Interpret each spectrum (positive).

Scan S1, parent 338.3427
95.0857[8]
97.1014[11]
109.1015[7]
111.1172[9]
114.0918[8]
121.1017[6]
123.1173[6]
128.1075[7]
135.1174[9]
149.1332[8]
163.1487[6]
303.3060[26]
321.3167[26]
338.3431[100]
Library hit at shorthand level: FA 22:1 amide | C22H43NO | [M+H]+. It comes off at 848 s.
Fragment ions: m/z 338.3431 C22H44NO+ (precursor); m/z 321.3167 C22H41O+; m/z 303.3060 C22H39+; m/z 163.1487 C12H19+; m/z 149.1332 C11H17+; m/z 135.1174 C10H15+; m/z 128.1075 C7H14NO+; m/z 123.1173 C9H15+; m/z 121.1017 C9H13+; m/z 114.0918 C6H12NO+; m/z 111.1172 C8H15+; m/z 109.1015 C8H13+; m/z 97.1014 C7H13+

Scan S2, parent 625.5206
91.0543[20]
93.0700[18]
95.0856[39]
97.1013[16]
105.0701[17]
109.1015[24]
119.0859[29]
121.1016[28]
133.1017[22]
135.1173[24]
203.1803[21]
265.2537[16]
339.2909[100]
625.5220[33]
Ion C41H69O4+, likely [M+H-H2O]+ of C41H70O5; structure open. Likely class: Glycerolipids. (p = 0.98). It comes off at 946 s.
Fragment ions: m/z 625.5220 C41H69O4+ (precursor); m/z 339.2909 C21H39O3+; m/z 265.2537 C18H33O+; m/z 203.1803 C15H23+; m/z 135.1173 C10H15+; m/z 133.1017 C10H13+; m/z 121.1016 C9H13+; m/z 119.0859 C9H11+; m/z 109.1015 C8H13+; m/z 105.0701 C8H9+; m/z 97.1013 C7H13+; m/z 95.0856 C7H11+; m/z 93.0700 C7H9+; m/z 91.0543 C7H7+

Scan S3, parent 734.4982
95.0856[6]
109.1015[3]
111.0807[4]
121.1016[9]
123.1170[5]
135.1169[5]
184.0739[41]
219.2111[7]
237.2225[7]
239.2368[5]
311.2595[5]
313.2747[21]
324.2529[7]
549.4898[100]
Level 3: PS 32:1 | C38H72NO10P | [M+H]+. It comes off at 954 s.
Fragment ions: m/z 549.4898 C35H65O4+; m/z 324.2529 C19H34NO3+; m/z 313.2747 C19H37O3+; m/z 311.2595 C19H35O3+; m/z 239.2368 C16H31O+; m/z 237.2225 C16H29O+; m/z 219.2111 C16H27+; m/z 135.1169 C10H15+; m/z 123.1170 C9H15+; m/z 121.1016 C9H13+; m/z 95.0856 C7H11+

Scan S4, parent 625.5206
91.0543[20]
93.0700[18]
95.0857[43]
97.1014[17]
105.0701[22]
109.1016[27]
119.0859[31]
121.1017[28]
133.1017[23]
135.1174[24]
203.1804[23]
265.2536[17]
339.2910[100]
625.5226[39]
Ion formula C41H69O4+; adduct and structure open. Likely class: Glycerolipids. (p = 0.98). It comes off at 935 s.
Fragment ions: m/z 625.5226 C41H69O4+ (precursor); m/z 339.2910 C21H39O3+; m/z 265.2536 C18H33O+; m/z 203.1804 C15H23+; m/z 135.1174 C10H15+; m/z 133.1017 C10H13+; m/z 121.1017 C9H13+; m/z 119.0859 C9H11+; m/z 109.1016 C8H13+; m/z 105.0701 C8H9+; m/z 97.1014 C7H13+; m/z 95.0857 C7H11+; m/z 93.0700 C7H9+; m/z 91.0543 C7H7+

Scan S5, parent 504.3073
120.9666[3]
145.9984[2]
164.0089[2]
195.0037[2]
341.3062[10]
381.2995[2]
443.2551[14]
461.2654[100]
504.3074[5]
C23H48NO7P, seen as [M+Na]+: LPE 18:0. The spectrum gives chain length, not branching or attachment site. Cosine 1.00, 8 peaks. It comes off at 582 s.
Fragment ions: m/z 504.3074 C23H48NNaO7P+ (precursor); m/z 461.2654 C21H43NaO7P+; m/z 443.2551 C21H41NaO6P+; m/z 381.2995 C21H42NaO4+; m/z 341.3062 C21H41O3+; m/z 195.0037 C3H9NaO6P+; m/z 164.0089 C2H8NNaO4P+; m/z 145.9984 C2H6NNaO3P+

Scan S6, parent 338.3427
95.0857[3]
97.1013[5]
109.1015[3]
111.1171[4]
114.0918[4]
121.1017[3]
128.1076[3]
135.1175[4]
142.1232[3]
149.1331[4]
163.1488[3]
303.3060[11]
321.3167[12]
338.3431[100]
[M+H]+ of FA 22:1 amide, C22H43NO; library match, given at the level the spectrum supports. It comes off at 886 s.
Fragment ions: m/z 338.3431 C22H44NO+ (precursor); m/z 321.3167 C22H41O+; m/z 303.3060 C22H39+; m/z 163.1488 C12H19+; m/z 149.1331 C11H17+; m/z 142.1232 C8H16NO+; m/z 135.1175 C10H15+; m/z 128.1076 C7H14NO+; m/z 121.1017 C9H13+; m/z 114.0918 C6H12NO+; m/z 111.1171 C8H15+; m/z 109.1015 C8H13+; m/z 97.1013 C7H13+

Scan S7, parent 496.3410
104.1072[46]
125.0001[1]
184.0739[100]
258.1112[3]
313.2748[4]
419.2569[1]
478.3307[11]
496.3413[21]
Lipid: LPC 16:0 (C24H50NO7P, [M+H]+). It comes off at 467 s.
Fragment ions: m/z 496.3413 C24H51NO7P+ (precursor); m/z 478.3307 C24H49NO6P+; m/z 184.0739 C5H15NO4P+; m/z 104.1072 C5H14NO+

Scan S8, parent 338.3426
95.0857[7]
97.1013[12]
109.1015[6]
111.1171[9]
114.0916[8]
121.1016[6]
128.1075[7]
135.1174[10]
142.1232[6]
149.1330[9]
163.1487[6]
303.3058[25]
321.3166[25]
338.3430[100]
[M+H]+ of FA 22:1 amide, C22H43NO; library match, given at the level the spectrum supports. The chain is known only by its carbons and double bonds. (fatty acid amide). It comes off at 860 s.
Fragment ions: m/z 338.3430 C22H44NO+ (precursor); m/z 321.3166 C22H41O+; m/z 303.3058 C22H39+; m/z 163.1487 C12H19+; m/z 149.1330 C11H17+; m/z 142.1232 C8H16NO+; m/z 135.1174 C10H15+; m/z 128.1075 C7H14NO+; m/z 121.1016 C9H13+; m/z 114.0916 C6H12NO+; m/z 111.1171 C8H15+; m/z 109.1015 C8H13+; m/z 97.1013 C7H13+

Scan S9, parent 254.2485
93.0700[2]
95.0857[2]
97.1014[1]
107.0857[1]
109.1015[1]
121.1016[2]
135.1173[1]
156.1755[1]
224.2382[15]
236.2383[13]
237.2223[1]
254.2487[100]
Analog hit: SPB 17:1;O2 | [M+H-H2O]+ | delta -14.0157 | -CH2. Ion formula C16H32NO+. The link is tentative. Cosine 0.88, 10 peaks. It comes off at 413 s.
Fragment ions: m/z 254.2487 C16H32NO+ (precursor); m/z 237.2223 C16H29O+; m/z 236.2383 C16H30N+; m/z 224.2382 C15H30N+; m/z 135.1173 C10H15+; m/z 121.1016 C9H13+; m/z 109.1015 C8H13+; m/z 107.0857 C8H11+; m/z 97.1014 C7H13+; m/z 95.0857 C7H11+; m/z 93.0700 C7H9+

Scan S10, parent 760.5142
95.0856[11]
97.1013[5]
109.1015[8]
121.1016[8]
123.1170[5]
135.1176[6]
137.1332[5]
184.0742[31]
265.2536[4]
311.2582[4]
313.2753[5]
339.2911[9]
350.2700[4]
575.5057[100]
Level 3: PS 34:2 | C40H74NO10P | [M+H]+. It comes off at 962 s.
Fragment ions: m/z 575.5057 C37H67O4+; m/z 350.2700 C21H36NO3+; m/z 339.2911 C21H39O3+; m/z 313.2753 C19H37O3+; m/z 311.2582 C19H35O3+; m/z 265.2536 C18H33O+; m/z 137.1332 C10H17+; m/z 135.1176 C10H15+; m/z 123.1170 C9H15+; m/z 121.1016 C9H13+; m/z 109.1015 C8H13+; m/z 97.1013 C7H13+; m/z 95.0856 C7H11+

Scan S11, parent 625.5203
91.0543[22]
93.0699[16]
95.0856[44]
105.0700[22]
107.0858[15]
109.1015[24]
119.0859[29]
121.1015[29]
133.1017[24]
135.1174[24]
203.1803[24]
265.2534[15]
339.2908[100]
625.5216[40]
Ion formula C41H69O4+; adduct and structure open. Likely class: Glycerolipids. (p = 0.98). It comes off at 955 s.
Fragment ions: m/z 625.5216 C41H69O4+ (precursor); m/z 339.2908 C21H39O3+; m/z 265.2534 C18H33O+; m/z 203.1803 C15H23+; m/z 135.1174 C10H15+; m/z 133.1017 C10H13+; m/z 121.1015 C9H13+; m/z 119.0859 C9H11+; m/z 109.1015 C8H13+; m/z 107.0858 C8H11+; m/z 105.0700 C8H9+; m/z 95.0856 C7H11+; m/z 93.0699 C7H9+; m/z 91.0543 C7H7+

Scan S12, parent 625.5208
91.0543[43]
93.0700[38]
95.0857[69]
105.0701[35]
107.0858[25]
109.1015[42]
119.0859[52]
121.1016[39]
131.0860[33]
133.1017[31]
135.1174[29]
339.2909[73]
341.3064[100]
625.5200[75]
Ion formula C41H69O4+; adduct and structure open. Likely class: Glycerolipids. (p = 0.95). It comes off at 975 s.
Fragment ions: m/z 625.5200 C41H69O4+ (precursor); m/z 341.3064 C21H41O3+; m/z 339.2909 C21H39O3+; m/z 135.1174 C10H15+; m/z 133.1017 C10H13+; m/z 131.0860 C10H11+; m/z 121.1016 C9H13+; m/z 119.0859 C9H11+; m/z 109.1015 C8H13+; m/z 107.0858 C8H11+; m/z 105.0701 C8H9+; m/z 95.0857 C7H11+; m/z 93.0700 C7H9+; m/z 91.0543 C7H7+

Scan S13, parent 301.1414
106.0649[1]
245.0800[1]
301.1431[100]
Ion formula C16H22NaO4+; adduct and structure open. Another ion of the same compound would help confirm this. (p = 0.97). It comes off at 418 s.
Fragment ions: m/z 301.1431 C16H22NaO4+ (precursor); m/z 245.0800 C12H14NaO4+

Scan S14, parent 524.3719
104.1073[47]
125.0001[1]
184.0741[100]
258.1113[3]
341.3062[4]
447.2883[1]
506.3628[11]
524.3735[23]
Level 3: LPC 18:0 | C26H54NO7P | [M+H]+. It comes off at 571 s.
Fragment ions: m/z 524.3735 C26H55NO7P+ (precursor); m/z 506.3628 C26H53NO6P+; m/z 184.0741 C5H15NO4P+; m/z 104.1073 C5H14NO+

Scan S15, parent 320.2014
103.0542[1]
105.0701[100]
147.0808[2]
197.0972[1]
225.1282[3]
Ion formula C22H26NO+; adduct and structure open. (p = 1.00). It comes off at 435 s.
Fragment ions: m/z 105.0701 C8H9+

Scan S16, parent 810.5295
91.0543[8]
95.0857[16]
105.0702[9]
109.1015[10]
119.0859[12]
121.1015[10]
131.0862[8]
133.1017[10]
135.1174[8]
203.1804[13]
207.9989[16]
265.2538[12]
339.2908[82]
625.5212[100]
Level 3: PS 38:5 | C44H76NO10P | [M+H]+. It comes off at 971 s.
Fragment ions: m/z 339.2908 C21H39O3+; m/z 265.2538 C18H33O+; m/z 203.1804 C15H23+; m/z 135.1174 C10H15+; m/z 133.1017 C10H13+; m/z 131.0862 C10H11+; m/z 121.1015 C9H13+; m/z 119.0859 C9H11+; m/z 109.1015 C8H13+; m/z 105.0702 C8H9+; m/z 95.0857 C7H11+; m/z 91.0543 C7H7+

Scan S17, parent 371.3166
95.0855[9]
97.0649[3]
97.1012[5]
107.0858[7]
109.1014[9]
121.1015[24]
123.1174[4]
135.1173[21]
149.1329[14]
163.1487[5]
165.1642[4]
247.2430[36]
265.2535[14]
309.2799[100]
Ion C22H43O4+, likely [M+H]+ of C22H42O4; structure open. Likely class: Fatty Acyls. (p = 1.00). It comes off at 656 s.
Candidates for C22H42O4 [M+H]+, with the chance of each: 0.48 2-(2-hydroxyethoxy)ethyl (Z)-octadec-9-enoate, CCCCCCCCC=CCCCCCCCC(=O)OCCOCCO; 0.52 none of these
Fragment ions: m/z 309.2799 C20H37O2+; m/z 265.2535 C18H33O+; m/z 163.1487 C12H19+; m/z 149.1329 C11H17+; m/z 135.1173 C10H15+; m/z 121.1015 C9H13+; m/z 109.1014 C8H13+; m/z 107.0858 C8H11+; m/z 97.1012 C7H13+; m/z 95.0855 C7H11+

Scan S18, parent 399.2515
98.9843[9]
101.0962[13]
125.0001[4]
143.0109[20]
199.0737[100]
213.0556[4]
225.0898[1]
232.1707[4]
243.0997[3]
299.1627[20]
C18H39O7P, seen as [M+H]+. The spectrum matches Tri(butoxyethyl)phosphate, CCCCOCCOP(=O)(OCCOCCCC)OCCOCCCC (MSI level 2). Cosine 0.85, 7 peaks. It comes off at 370 s.
Fragment ions: m/z 299.1627 C12H28O6P+ from *OP(=O)(OCCOCCCC)OCCOCCCC; m/z 243.0997 C8H20O6P+; m/z 225.0898 C8H18O5P+; m/z 199.0737 C6H16O5P+; m/z 143.0109 C2H8O5P+; m/z 125.0001 C2H6O4P+; m/z 101.0962 C6H13O+ from *CCOCCCC; m/z 98.9843 H4O4P+

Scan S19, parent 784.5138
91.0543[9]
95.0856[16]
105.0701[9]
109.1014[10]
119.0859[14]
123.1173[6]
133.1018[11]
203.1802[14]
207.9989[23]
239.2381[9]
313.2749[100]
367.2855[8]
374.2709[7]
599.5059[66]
Level 3: PS 36:4 | C42H74NO10P | [M+H]+. It comes off at 953 s.
Fragment ions: m/z 599.5059 C39H67O4+; m/z 374.2709 C23H36NO3+; m/z 367.2855 C22H39O4+; m/z 313.2749 C19H37O3+; m/z 239.2381 C16H31O+; m/z 203.1802 C15H23+; m/z 133.1018 C10H13+; m/z 123.1173 C9H15+; m/z 119.0859 C9H11+; m/z 109.1014 C8H13+; m/z 105.0701 C8H9+; m/z 95.0856 C7H11+; m/z 91.0543 C7H7+

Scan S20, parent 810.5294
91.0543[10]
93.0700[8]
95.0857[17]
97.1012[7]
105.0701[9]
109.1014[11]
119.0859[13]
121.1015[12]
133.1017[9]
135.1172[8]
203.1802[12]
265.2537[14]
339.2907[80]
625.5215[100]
Level 3: PS 38:5 | C44H76NO10P | [M+H]+. It comes off at 961 s.
Fragment ions: m/z 339.2907 C21H39O3+; m/z 265.2537 C18H33O+; m/z 203.1802 C15H23+; m/z 135.1172 C10H15+; m/z 133.1017 C10H13+; m/z 121.1015 C9H13+; m/z 119.0859 C9H11+; m/z 109.1014 C8H13+; m/z 105.0701 C8H9+; m/z 97.1012 C7H13+; m/z 95.0857 C7H11+; m/z 93.0700 C7H9+; m/z 91.0543 C7H7+

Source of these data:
Organism: Homo sapiens
MS platform: LTQ Orbitrap Velos
Time: 72 h
Material: cultured cells (lipid extract)
Strain: Huh7 cell line
Dose: 5 uM
Method: positive ion mode lipidomics, LC-MS/MS
Dataset: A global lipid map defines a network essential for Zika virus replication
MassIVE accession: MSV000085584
